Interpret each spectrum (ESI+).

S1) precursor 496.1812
> mz=81.0336 h=11 ion=C5H5O+
> mz=85.0286 h=6 ion=C4H5O2+
> mz=106.0285 h=51 ion=C6H4NO+
> mz=109.0283 h=19 ion=C6H5O2+
> mz=124.0393 h=100 ion=C6H6NO2+
> mz=127.0386 h=11 ion=C6H7O3+
> mz=167.0699 h=62 ion=C9H11O3+
> mz=211.0970 h=6 ion=C11H15O4+
> mz=250.0703 h=25 ion=C12H12NO5+
> mz=268.0810 h=46 ion=C12H14NO6+
Likely formula C23H29NO11 ([M+H]+, ion C23H30NO11+). (p = 0.97). Elutes at 2.4 min.
Candidates for C23H29NO11 [M+H]+, with the chance of each: 0.13 COc1cc(CC(O)CO)cc(OC)c1OC1OC(COC(=O)c2cccnc2)C(O)C(O)C1O (in silico); 0.87 none of these

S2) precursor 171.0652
> mz=56.9653 h=8
> mz=71.0494 h=17 ion=C4H7O+
> mz=72.0447 h=20
> mz=83.0491 h=10 ion=C5H7O+ (loss of C3H4O3)
> mz=89.0709 h=28
> mz=101.0347 h=9
> mz=111.0440 h=68 ion=C6H7O2+ (loss of C2H4O2)
> mz=124.0758 h=10
> mz=125.0597 h=5 ion=C7H9O2+ (loss of CH2O2)
> mz=125.9609 h=4
> mz=130.9664 h=14
> mz=139.0390 h=100 ion=C7H7O3+ (loss of CH4O)
> mz=148.9769 h=19
> mz=171.0644 h=15 ion=C8H11O4+ (precursor)
Likely formula C8H10O4 ([M+H]+, ion C8H11O4+). (p = 0.97). Elutes at 0.5 min.

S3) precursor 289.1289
> mz=60.0560 h=7
> mz=111.0442 h=3 ion=C6H7O2+
> mz=123.0443 h=4 ion=C7H7O2+
> mz=127.0390 h=17 ion=C6H7O3+
> mz=135.0437 h=22 ion=C8H7O2+
> mz=139.0392 h=6 ion=C7H7O3+
> mz=151.0388 h=5 ion=C8H7O3+
> mz=163.0395 h=5 ion=C9H7O3+
> mz=212.0704 h=14 ion=C13H10NO2+ (loss of CH7N3O)
> mz=230.0812 h=85 ion=C13H12NO3+ (loss of CH5N3)
> mz=271.1188 h=21 ion=C14H15N4O2+ (loss of H2O)
> mz=289.1283 h=100 ion=C14H17N4O3+ (precursor)
Likely formula C14H16N4O3 ([M+H]+, ion C14H17N4O3+). (p = 0.75). Elutes at 0.6 min.

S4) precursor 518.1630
> mz=82.9525 h=4
> mz=119.9946 h=5
> mz=189.0516 h=18 ion=C9H10NaO3+
> mz=250.0816 h=26 ion=C11H15NaO5+•
> mz=251.0890 h=22 ion=C11H16NaO5+
> mz=518.1627 h=100 ion=C23H29NNaO11+ (precursor)
Likely formula C23H29NO11 ([M+Na]+, ion C23H29NNaO11+). This ion alone may not settle the call. (p = 0.91). Elutes at 2.4 min.

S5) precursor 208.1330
> mz=87.0441 h=47 ion=C4H7O2+
> mz=122.0963 h=100 ion=C8H12N+ (loss of C4H6O2)
> mz=149.0595 h=5 ion=C9H9O2+ (loss of C3H9N)
> mz=161.0594 h=11
> mz=162.0548 h=85
> mz=208.1332 h=93 ion=C12H18NO2+ (precursor)
The ion is C12H18NO2+. (p = 0.99). Elutes at 0.7 min.
Candidates for C12H18NO2 [M]+, with the chance of each: 0.24 4-(2,4,6-trimethylpyridin-1-ium-1-yl)butanoic acid, Cc1cc(C)[n+](CCCC(=O)O)c(C)c1; 0.76 none of these

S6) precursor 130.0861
> mz=56.0500 h=35 ion=C3H6N+ (loss of C3H6O2)
> mz=57.0340 h=6 ion=C3H5O+ (loss of C3H7NO)
> mz=70.9422 h=4
> mz=71.9296 h=11
> mz=72.9373 h=7
> mz=84.0445 h=100 ion=C4H6NO+ (loss of C2H6O)
> mz=85.0285 h=25 ion=C4H5O2+ (loss of C2H7N)
> mz=85.0648 h=7 ion=C5H9O+ (loss of CH3NO)
> mz=89.9400 h=9
> mz=97.0076 h=8
> mz=103.0544 h=4
> mz=107.9506 h=10
> mz=125.9610 h=19
> mz=130.0859 h=7 ion=C6H12NO2+ (precursor)
The ion is C6H12NO2+. (p = 0.99). Elutes at 0.6 min.

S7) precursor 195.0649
> mz=58.0656 h=11
> mz=79.0544 h=12 ion=C6H7+
> mz=107.0490 h=25 ion=C7H7O+ (loss of C3H4O3)
> mz=133.0284 h=40 ion=C8H5O2+ (loss of C2H6O2)
> mz=135.0439 h=63 ion=C8H7O2+ (loss of C2H4O2)
> mz=135.0802 h=14
> mz=149.0597 h=18 ion=C9H9O2+ (loss of CH2O2)
> mz=149.0963 h=15
> mz=150.0311 h=25 ion=C8H6O3+•
> mz=153.0542 h=15 ion=C8H9O3+ (loss of C2H2O)
> mz=165.0545 h=100 ion=C9H9O3+ (loss of CH2O)
> mz=167.0703 h=12 ion=C9H11O3+ (loss of CO)
> mz=177.0545 h=17 ion=C10H9O3+ (loss of H2O)
> mz=195.0648 h=18 ion=C10H11O4+ (precursor)
Likely formula C10H10O4 ([M+H]+, ion C10H11O4+). (p = 0.80). Elutes at 0.8 min.

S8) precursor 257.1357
> mz=63.9462 h=3
> mz=64.0555 h=3
> mz=140.0679 h=6
> mz=183.0993 h=27 ion=C8H16NaO3+ (loss of C3H6O2)
> mz=200.1108 h=3
> mz=239.1260 h=4 ion=C11H20NaO4+ (loss of H2O)
> mz=257.1357 h=100 ion=C11H22NaO5+ (precursor)
Likely formula C11H22O5 ([M+Na]+, ion C11H22NaO5+). (p = 0.97). Elutes at 1.7 min.

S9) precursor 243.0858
> mz=61.0288 h=9 ion=C2H5O2+
> mz=91.0542 h=9 ion=C7H7+
> mz=123.0439 h=19 ion=C7H7O2+
> mz=137.0596 h=31 ion=C8H9O2+
> mz=140.0466 h=78 ion=C7H8O3+•
> mz=155.0702 h=100 ion=C8H11O3+ (loss of C3H4O3)
> mz=165.0544 h=22 ion=C9H9O3+ (loss of C2H6O3)
> mz=180.0418 h=13 ion=C9H8O4+•
> mz=181.0493 h=90 ion=C9H9O4+ (loss of C2H6O2)
> mz=193.0492 h=27 ion=C10H9O4+ (loss of CH6O2)
> mz=195.0653 h=25 ion=C10H11O4+ (loss of CH4O2)
> mz=207.0649 h=27 ion=C11H11O4+ (loss of 2 H2O)
> mz=215.0591 h=23
> mz=225.0758 h=21 ion=C11H13O5+ (loss of H2O)
Likely formula C11H14O6 ([M+H]+, ion C11H15O6+). Likely class: Organooxygen compounds. (p = 0.99). Elutes at 1.1 min.
Candidates for C11H14O6 [M+H]+, with the chance of each: 0.48 2,3-dihydroxy-1-(4-hydroxy-3,5-dimethoxyphenyl)propan-1-one, COc1cc(C(=O)C(O)CO)cc(OC)c1O; 0.04 methyl 2-hydroxy-2-(4-hydroxy-3,5-dimethoxyphenyl)acetate, COC(=O)C(O)c1cc(OC)c(O)c(OC)c1; 0.48 none of these

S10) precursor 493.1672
> mz=205.0469 h=100 ion=C9H10NaO4+
> mz=266.0762 h=14 ion=C11H15NaO6+•
> mz=493.1670 h=75 ion=C22H30NaO11+ (precursor)
Likely formula C22H30O11 ([M+Na]+, ion C22H30NaO11+). (p = 0.96). Elutes at 2.0 min.
Candidates for C22H30O11 [M+Na]+, with the chance of each: 0.18 COc1cc(C(O)C(CO)Oc2c(OC)cc(C(O)C(O)CO)cc2OC)cc(OC)c1O (in silico); 0.82 none of these

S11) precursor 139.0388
> mz=55.0183 h=4 ion=C3H3O+ (loss of C4H4O2)
> mz=65.0389 h=4 ion=C5H5+ (loss of C2H2O3)
> mz=67.0545 h=6 ion=C5H7+ (loss of C2O3)
> mz=68.9974 h=4 ion=C3HO2+ (loss of C4H6O)
> mz=74.0966 h=7
> mz=83.0492 h=4 ion=C5H7O+ (loss of C2O2)
> mz=93.0334 h=6 ion=C6H5O+ (loss of CH2O2)
> mz=93.0698 h=3
> mz=95.0491 h=2 ion=C6H7O+ (loss of CO2)
> mz=97.0284 h=2 ion=C5H5O2+ (loss of C2H2O)
> mz=111.0439 h=13 ion=C6H7O2+ (loss of CO)
> mz=111.0803 h=2
> mz=116.9656 h=7
> mz=139.0388 h=100 ion=C7H7O3+ (precursor)
The ion is C7H7O3+. (p = 0.98). Elutes at 1.9 min.

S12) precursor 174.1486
> mz=86.0601 h=61 ion=C4H8NO+ (loss of C5H12O)
> mz=87.0441 h=100 ion=C4H7O2+ (loss of C5H13N)
> mz=88.1121 h=21 ion=C5H14N+ (loss of C4H6O2)
> mz=100.0503 h=11
> mz=118.0459 h=7
> mz=132.0807 h=5
> mz=156.1384 h=8 ion=C9H18NO+ (loss of H2O)
> mz=174.1488 h=93 ion=C9H20NO2+ (precursor)
Likely formula C9H19NO2 ([M+H]+, ion C9H20NO2+). Likely class: Carboxylic acids and derivatives. (p = 0.99). Elutes at 0.9 min.
Candidates for C9H19NO2 [M+H]+, with the chance of each: 0.31 4-(pentylamino)butanoic acid, CCCCCNCCCC(=O)O; 0.05 4-(3-methylbutylamino)butanoic acid, CC(C)CCNCCCC(=O)O; 0.64 none of these

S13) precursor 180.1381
> mz=65.0388 h=2 ion=C5H5+
> mz=79.0545 h=2 ion=C6H7+
> mz=85.0284 h=2
> mz=91.0543 h=2 ion=C7H7+ (loss of C4H11NO)
> mz=93.0699 h=5 ion=C7H9+ (loss of C4H9NO)
> mz=95.0489 h=2 ion=C6H7O+ (loss of C5H11N)
> mz=99.0440 h=5
> mz=121.0646 h=2 ion=C8H9O+ (loss of C3H9N)
> mz=135.0799 h=8
> mz=136.1120 h=18 ion=C9H14N+ (loss of C2H4O)
> mz=141.0548 h=2
> mz=142.0260 h=2
> mz=163.0750 h=7
> mz=180.1381 h=100 ion=C11H18NO+ (precursor)
The ion is C11H18NO+. (p = 0.99). Elutes at 1.0 min.

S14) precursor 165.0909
> mz=79.0543 h=5
> mz=105.0698 h=77 ion=C8H9+ (loss of C2H4O2)
> mz=109.0646 h=5 ion=C7H9O+ (loss of C3H4O)
> mz=123.0803 h=5
> mz=133.0646 h=100 ion=C9H9O+ (loss of CH4O)
> mz=134.0679 h=6
> mz=137.0595 h=85 ion=C8H9O2+ (loss of C2H4)
> mz=137.0955 h=5
> mz=138.0629 h=4
> mz=165.0909 h=45 ion=C10H13O2+ (precursor)
C10H12O2, seen as [M+H]+. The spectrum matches Isoeugenol, c1(C=CC)ccc(O)c(OC)c1 (MSI level 2). (Benzenoids / Phenols). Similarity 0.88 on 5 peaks. Elutes at 2.2 min.

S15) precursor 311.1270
> mz=183.0808 h=5 ion=C13H11O+
> mz=211.0752 h=100 ion=C14H11O2+
> mz=212.0784 h=7
> mz=225.0921 h=10
> mz=251.1064 h=5 ion=C17H15O2+ (loss of C2H4O2)
> mz=253.0855 h=18 ion=C16H13O3+ (loss of C3H6O)
> mz=255.0314 h=4
> mz=269.1172 h=5 ion=C17H17O3+ (loss of C2H2O)
> mz=275.1064 h=5 ion=C19H15O2+ (loss of 2 H2O)
The ion is C19H19O4+. (p = 1.00). Elutes at 2.3 min.

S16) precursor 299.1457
> mz=251.1246 h=8 ion=C12H20NaO4+ (loss of CH4O2)
> mz=281.1355 h=11 ion=C13H22NaO5+ (loss of H2O)
> mz=299.1450 h=100 ion=C13H24NaO6+ (precursor)
Likely formula C13H24O6 ([M+Na]+, ion C13H24NaO6+). (p = 0.95). Elutes at 1.9 min.

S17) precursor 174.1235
> mz=86.0600 h=12 ion=C4H8NO+ (loss of C3H8N2O)
> mz=87.0441 h=59 ion=C4H7O2+ (loss of C3H9N3)
> mz=97.0280 h=4
> mz=115.0754 h=100 ion=C6H11O2+ (loss of CH5N3)
> mz=128.0816 h=5 ion=C5H10N3O+ (loss of C2H6O)
> mz=174.1235 h=70 ion=C7H16N3O2+ (precursor)
Likely formula C7H15N3O2 ([M+H]+, ion C7H16N3O2+). Likely class: Carboxylic acids and derivatives. (p = 0.98). Elutes at 0.6 min.
Candidates for C7H15N3O2 [M+H]+, with the chance of each: 0.17 ethyl 4-(diaminomethylideneamino)butanoate, CCOC(=O)CCCNC(=N)N (in silico); 0.83 none of these

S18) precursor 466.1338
> mz=81.0337 h=5 ion=C5H5O+
> mz=106.0288 h=21 ion=C6H4NO+
> mz=124.0392 h=40 ion=C6H6NO2+
> mz=181.0494 h=100 ion=C9H9O4+
> mz=182.0538 h=4
> mz=250.0704 h=14 ion=C12H12NO5+
> mz=268.0803 h=22
Likely formula C21H23NO11 ([M+H]+, ion C21H24NO11+). Likely class: Tannins. (p = 1.00). Elutes at 2.4 min.

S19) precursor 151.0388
> mz=68.9975 h=4 ion=C3HO2+ (loss of C5H6O)
> mz=79.0544 h=9 ion=C6H7+ (loss of C2O3)
> mz=93.0699 h=5
> mz=95.0491 h=12 ion=C6H7O+ (loss of C2O2)
> mz=95.0853 h=4
> mz=105.0699 h=18
> mz=109.0647 h=16
> mz=123.0440 h=98 ion=C7H7O2+ (loss of CO)
> mz=123.0802 h=22
> mz=133.0649 h=10
> mz=141.0540 h=5
> mz=146.9964 h=5
> mz=151.0389 h=100 ion=C8H7O3+ (precursor)
The ion is C8H7O3+. (p = 1.00). Elutes at 1.4 min.
Candidates, with the chance of each: 0.07 2,6-bis(hydroxymethyl)cyclohexa-2,5-diene-1,4-dione, O=C1C=C(CO)C(=O)C(CO)=C1 as [M+H-H2O]+; 0.04 4-methyl-3,6-dioxocyclohexa-1,4-diene-1-carbaldehyde, CC1=CC(=O)C(C=O)=CC1=O as [M+H]+; 0.03 3,5-dihydroxy-4,6-dimethylcyclohexa-3,5-diene-1,2-dione, CC1=C(O)C(=O)C(=O)C(C)=C1O as [M+H-H2O]+; 0.86 none of these

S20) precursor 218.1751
> mz=156.1383 h=46 ion=C9H18NO+ (loss of C2H6O2)
> mz=182.1538 h=23 ion=C11H20NO+ (loss of 2 H2O)
> mz=200.1643 h=61 ion=C11H22NO2+ (loss of H2O)
> mz=218.1750 h=100 ion=C11H24NO3+ (precursor)
Likely formula C11H23NO3 ([M+H]+, ion C11H24NO3+). (p = 0.98). Elutes at 0.5 min.

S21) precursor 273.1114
> mz=95.0489 h=5 ion=C6H7O+
> mz=121.0647 h=23 ion=C8H9O+
> mz=123.0440 h=100 ion=C7H7O2+
> mz=147.0443 h=9 ion=C9H7O2+
> mz=149.0597 h=49 ion=C9H9O2+
> mz=151.0392 h=5
> mz=151.0754 h=25 ion=C9H11O2+
> mz=153.0699 h=22 ion=C12H9+
> mz=181.0646 h=55 ion=C13H9O+ (loss of C3H8O3)
> mz=209.0603 h=15 ion=C14H9O2+ (loss of C2H8O2)
> mz=213.0907 h=54 ion=C14H13O2+ (loss of C2H4O2)
> mz=241.0861 h=54 ion=C15H13O3+ (loss of CH4O)
> mz=255.0649 h=6
> mz=273.1101 h=30 ion=C16H17O4+ (precursor)
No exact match. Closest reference: Rhapontigenin, COc1ccc(C=Cc2cc(O)cc(O)c2)cc1O ([M+H]+ 259.0965), shifted by +14.0157 (+CH2). 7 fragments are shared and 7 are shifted. Likely C16H16O4, observed as [M+H]+. The scaffold is a hypothesis. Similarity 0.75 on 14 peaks. Elutes at 1.9 min.

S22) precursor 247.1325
> mz=69.0338 h=22 ion=C4H5O+
> mz=95.0491 h=23 ion=C6H7O+
> mz=105.0696 h=46 ion=C8H9+
> mz=119.0856 h=26 ion=C9H11+
> mz=123.0804 h=37
> mz=147.0801 h=26 ion=C10H11O+
> mz=157.1012 h=31 ion=C12H13+ (loss of C3H6O3)
> mz=159.1169 h=25 ion=C12H15+ (loss of C3H4O3)
> mz=187.1110 h=45 ion=C13H15O+ (loss of C2H4O2)
> mz=189.0913 h=24 ion=C12H13O2+ (loss of C3H6O)
> mz=199.1114 h=29 ion=C14H15O+ (loss of CH4O2)
> mz=201.1268 h=33 ion=C14H17O+ (loss of CH2O2)
> mz=229.1219 h=32 ion=C15H17O2+ (loss of H2O)
> mz=247.1331 h=100 ion=C15H19O3+ (precursor)
The ion is C15H19O3+. (p = 1.00). Elutes at 1.6 min.

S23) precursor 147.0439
> mz=55.9348 h=3
> mz=91.0541 h=46 ion=C7H7+ (loss of C2O2)
> mz=105.0699 h=8
> mz=117.0696 h=3
> mz=119.0490 h=61 ion=C8H7O+ (loss of CO)
> mz=119.0854 h=43
> mz=123.9650 h=3
> mz=128.9506 h=21
> mz=129.0696 h=7
> mz=130.0284 h=6
> mz=147.0439 h=100 ion=C9H7O2+ (precursor)
The ion is C9H7O2+. May be an in-source fragment. (p = 0.97). Elutes at 1.9 min.

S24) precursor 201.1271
> mz=81.0701 h=7 ion=C6H9+
> mz=95.0492 h=8 ion=C6H7O+
> mz=119.0853 h=9 ion=C9H11+ (loss of C5H6O)
> mz=131.0858 h=8 ion=C10H11+ (loss of C4H6O)
> mz=145.1008 h=9 ion=C11H13+ (loss of C3H4O)
> mz=159.0807 h=10 ion=C11H11O+ (loss of C3H6)
> mz=159.1167 h=7 ion=C12H15+ (loss of C2H2O)
> mz=172.0880 h=10 ion=C12H12O+•
> mz=173.0958 h=30 ion=C12H13O+ (loss of C2H4)
> mz=173.1323 h=30 ion=C13H17+ (loss of CO)
> mz=183.1172 h=9 ion=C14H15+ (loss of H2O)
> mz=186.1039 h=9 ion=C13H14O+•
> mz=197.0110 h=5
> mz=201.1273 h=100 ion=C14H17O+ (precursor)
The ion is C14H17O+. (p = 1.00). Elutes at 1.7 min.

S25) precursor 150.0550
> mz=67.0546 h=18 ion=C5H7+ (loss of C3HNO2)
> mz=91.0540 h=10 ion=C7H7+ (loss of CHNO2)
> mz=93.0697 h=10
> mz=94.0651 h=40 ion=C6H8N+ (loss of C2O2)
> mz=95.0494 h=6 ion=C6H7O+ (loss of C2HNO)
> mz=95.0854 h=4
> mz=105.0699 h=14
> mz=106.0654 h=16 ion=C7H8N+ (loss of CO2)
> mz=121.0646 h=10
> mz=122.0600 h=33 ion=C7H8NO+ (loss of CO)
> mz=123.0439 h=15 ion=C7H7O2+ (loss of HCN)
> mz=123.0801 h=8
> mz=133.0281 h=4 ion=C8H5O2+ (loss of NH3)
> mz=150.0548 h=100 ion=C8H8NO2+ (precursor)
The ion is C8H8NO2+. (p = 1.00). Elutes at 0.6 min.
Candidates for C8H9NO3 [M+H-H2O]+, with the chance of each: 0.10 Pyridoxal, Cc1ncc(CO)c(C=O)c1O; 0.04 4-Methyl-3-hydroxyanthranilic acid, Cc1ccc(C(=O)O)c(N)c1O; 0.86 none of these

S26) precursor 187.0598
> mz=88.0216 h=12
> mz=90.0550 h=12
> mz=127.0388 h=50 ion=C6H7O3+ (loss of C2H4O2)
> mz=131.0855 h=5
> mz=141.0540 h=16 ion=C7H9O3+ (loss of CH2O2)
> mz=155.0338 h=100 ion=C7H7O4+ (loss of CH4O)
> mz=156.0373 h=8
> mz=158.0728 h=11
> mz=159.0807 h=28
> mz=159.1167 h=17
> mz=172.0876 h=13
Likely formula C8H10O5 ([M+H]+, ion C8H11O5+). (p = 0.97). Elutes at 1.7 min.
Candidates for C8H10O5 [M+H]+, with the chance of each: 0.05 dimethyl (2Z,4E)-2-hydroxyhexa-2,4-dienedioate, COC(=O)C=CC=C(O)C(=O)OC; 0.05 4R-Talactone B, COC(=O)CC1=C(O)C(=O)OC1C; 0.90 none of these

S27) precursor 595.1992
> mz=205.0471 h=91 ion=C9H10NaO4+
> mz=206.0549 h=100 ion=C9H11NaO4+•
> mz=218.0555 h=8
> mz=219.0633 h=10 ion=C10H12NaO4+
> mz=249.0742 h=16 ion=C11H14NaO5+
> mz=381.1159 h=49 ion=C16H22NaO9+
> mz=395.1314 h=36 ion=C17H24NaO9+
> mz=433.1462 h=86 ion=C20H26NaO9+
> mz=434.1510 h=5
> mz=595.1999 h=86 ion=C26H36NaO14+ (precursor)
Likely formula C26H36O14 ([M+Na]+, ion C26H36NaO14+). Likely class: Lignan glycosides. (p = 0.99). Elutes at 2.4 min.
Candidates for C26H36O14 [M+Na]+, with the chance of each: 0.20 COc1cc(CO)cc(OC)c1OC(CO)C(O)c1cc(OC)c(OC2OC(CO)C(O)C(O)C2O)c(OC)c1 (in silico); 0.80 none of these

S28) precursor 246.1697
> mz=69.0702 h=10 ion=C5H9+
> mz=97.0647 h=6 ion=C6H9O+
> mz=99.0442 h=18 ion=C5H7O2+
> mz=115.0753 h=17 ion=C6H11O2+
> mz=127.0756 h=8 ion=C7H11O2+
> mz=187.0964 h=100 ion=C9H15O4+ (loss of C3H9N)
> mz=246.1696 h=45 ion=C12H24NO4+ (precursor)
Ion formula probably C12H24NO4+. Likely class: Organonitrogen compounds. (p = 0.90). Elutes at 1.0 min.

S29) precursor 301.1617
> mz=58.9040 h=1
> mz=67.9468 h=1
> mz=115.0156 h=1
> mz=283.1505 h=8 ion=C13H24NaO5+ (loss of H2O)
> mz=301.1609 h=100 ion=C13H26NaO6+ (precursor)
The ion is C13H26NaO6+. (p = 0.93). Elutes at 0.5 min.

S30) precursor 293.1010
> mz=85.0285 h=15 ion=C4H5O2+
> mz=191.0699 h=24 ion=C11H11O3+
> mz=204.0786 h=26 ion=C12H12O3+•
> mz=205.0852 h=17 ion=C12H13O3+ (loss of C3H4O3)
> mz=206.0568 h=33 ion=C11H10O4+•
> mz=221.0807 h=84 ion=C12H13O4+ (loss of C3H4O2)
> mz=223.0959 h=15 ion=C12H15O4+ (loss of C3H2O2)
> mz=233.0803 h=29 ion=C13H13O4+ (loss of C2H4O2)
> mz=235.0963 h=22 ion=C13H15O4+ (loss of C2H2O2)
> mz=247.0959 h=40 ion=C14H15O4+ (loss of CH2O2)
> mz=249.0750 h=27 ion=C13H13O5+ (loss of C2H4O)
> mz=262.0824 h=28
> mz=275.0905 h=39 ion=C15H15O5+ (loss of H2O)
> mz=293.1008 h=100 ion=C15H17O6+ (precursor)
C15H17O6+ fits the precursor and fragments; [M+H]+ of C15H16O6. Structure not assigned. Elutes at 2.2 min.

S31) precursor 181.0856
> mz=91.0541 h=18 ion=C7H7+ (loss of C3H6O3)
> mz=93.0698 h=31 ion=C7H9+ (loss of C3H4O3)
> mz=95.0491 h=6 ion=C6H7O+ (loss of C4H6O2)
> mz=99.0440 h=4
> mz=103.0541 h=10 ion=C8H7+ (loss of C2H6O3)
> mz=121.0647 h=32 ion=C8H9O+ (loss of C2H4O2)
> mz=135.0804 h=10
> mz=138.0671 h=4 ion=C8H10O2+•
> mz=139.0754 h=4 ion=C8H11O2+ (loss of C2H2O)
> mz=148.0516 h=4 ion=C9H8O2+•
> mz=149.0597 h=10 ion=C9H9O2+ (loss of CH4O)
> mz=163.0756 h=5 ion=C10H11O2+ (loss of H2O)
> mz=166.0624 h=23
> mz=181.0857 h=100 ion=C10H13O3+ (precursor)
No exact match. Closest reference: Vanylglycol, COc1cc(C(O)CO)ccc1O ([M+H-H2O]+ 167.0703), shifted by +14.0157 (+CH2). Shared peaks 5, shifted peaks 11. That gives C10H13O3+. Treat the relationship as a lead only. Elutes at 1.4 min.

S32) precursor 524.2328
> mz=97.0288 h=5 ion=C5H5O2+
> mz=153.0540 h=14 ion=C8H9O3+
> mz=167.0712 h=5
> mz=185.0808 h=100 ion=C9H13O4+
> mz=194.0572 h=5
> mz=209.0810 h=16 ion=C11H13O4+
> mz=227.0903 h=7 ion=C11H15O5+
> mz=251.0906 h=5 ion=C13H15O5+
> mz=281.1009 h=5 ion=C14H17O6+
> mz=381.4346 h=4
Likely formula C22H34O13 ([M+NH4]+, ion C22H38NO13+). (p = 0.98). Elutes at 2.2 min.

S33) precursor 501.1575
> mz=79.0000 h=1
> mz=125.8372 h=1
> mz=127.0367 h=2 ion=C4H8NaO3+
> mz=206.0547 h=8 ion=C9H11NaO4+•
> mz=207.0625 h=2 ion=C9H12NaO4+
> mz=229.0696 h=2 ion=C10H13O6+
> mz=317.0839 h=29 ion=C11H18NaO9+
> mz=369.1155 h=5 ion=C15H22NaO9+
> mz=501.1575 h=100 ion=C20H30NaO13+ (precursor)
Likely formula C20H30O13 ([M+Na]+, ion C20H30NaO13+). Likely class: Organooxygen compounds. (p = 0.94). Elutes at 0.6 min.

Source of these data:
Sample origin: Homo sapiens
Acquired on: Q Exactive
Material: stool
Treatment: sleep restriction/sleep loss
Method: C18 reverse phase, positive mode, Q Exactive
Extract: ethanol-water (9:1)
Time: visit 2
Data set: ONR Primary - Stool
MassIVE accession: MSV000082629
